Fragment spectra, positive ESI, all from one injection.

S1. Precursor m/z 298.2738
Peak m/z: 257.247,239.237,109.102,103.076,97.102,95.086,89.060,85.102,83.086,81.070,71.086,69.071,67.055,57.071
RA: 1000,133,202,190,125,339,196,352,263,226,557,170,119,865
label: C16H33O2+ loss of C2H3N,C16H31O+ loss of C2H5NO,C8H13+ loss of C10H23NO2,C5H11O2+ loss of C13H25N,C7H13+,C7H11+,-,C6H13+,C6H11+,C6H9+,C5H11+,C5H9+,C5H7+,C4H9+
Interpretation: The ion is C18H36NO2+. Elutes at 15.4 min.

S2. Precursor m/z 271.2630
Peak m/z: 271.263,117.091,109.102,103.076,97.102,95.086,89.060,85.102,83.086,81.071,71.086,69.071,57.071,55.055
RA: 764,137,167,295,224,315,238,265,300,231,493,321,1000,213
label: C17H35O2+ (precursor),C6H13O2+ loss of C11H22,C8H13+ loss of C9H22O2,C5H11O2+ loss of C12H24,C7H13+ loss of C10H22O2,C7H11+ loss of C10H24O2,-,C6H13+ loss of C11H22O2,C6H11+ loss of C11H24O2,C6H9+ loss of C11H26O2,C5H11+,C5H9+,C4H9+,C4H7+
Interpretation: C17H35O2+; most likely C17H34O2 as [M+H]+. No structure assigned. Likely class: Fatty Acyls. Elutes at 15.5 min.
Ranked candidates for C17H34O2 [M+H]+: 0.28 Methyl hexadecanoate, CCCCCCCCCCCCCCCC(=O)OC; 0.72 something else

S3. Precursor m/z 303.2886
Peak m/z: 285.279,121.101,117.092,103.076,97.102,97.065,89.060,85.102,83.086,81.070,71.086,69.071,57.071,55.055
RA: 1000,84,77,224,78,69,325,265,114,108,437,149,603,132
label: C18H37O2+ loss of H2O,C9H13+ loss of C9H26O3,C6H13O2+ loss of C12H26O,C5H11O2+,C7H13+,C6H9O+,-,C6H13+,C6H11+,C6H9+,C5H11+,C5H9+,C4H9+,C4H7+
Interpretation: Ion formula probably C18H39O3+. Another ion of the same compound would help confirm this. Elutes at 15.5 min.

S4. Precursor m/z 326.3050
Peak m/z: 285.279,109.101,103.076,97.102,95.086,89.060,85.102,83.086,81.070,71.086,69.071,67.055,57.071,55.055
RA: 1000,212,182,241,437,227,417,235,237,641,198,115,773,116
label: C18H37O2+ loss of C2H3N,C8H13+,C5H11O2+,C7H13+,C7H11+,-,C6H13+,C6H11+,C6H9+,C5H11+,C5H9+,C5H7+,C4H9+,C4H7+
Interpretation: The ion is C20H40NO2+. Elutes at 15.5 min.

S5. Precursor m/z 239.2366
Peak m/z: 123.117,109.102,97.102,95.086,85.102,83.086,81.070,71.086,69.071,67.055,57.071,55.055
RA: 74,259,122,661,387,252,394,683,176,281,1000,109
label: C9H15+ loss of C7H16O,C8H13+ loss of C8H18O,C7H13+ loss of C9H18O,C7H11+ loss of C9H20O,C6H13+ loss of C10H18O,C6H11+ loss of C10H20O,C6H9+ loss of C10H22O,C5H11+ loss of C11H20O,C5H9+ loss of C11H22O,C5H7+ loss of C11H24O,C4H9+ loss of C12H22O,C4H7+ loss of C12H24O
Interpretation: The ion is C16H31O+. Likely class: Fatty Acyls. Elutes at 15.5 min.

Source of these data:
Mass spectrometer: Q Exactive
Run type: blank
Method: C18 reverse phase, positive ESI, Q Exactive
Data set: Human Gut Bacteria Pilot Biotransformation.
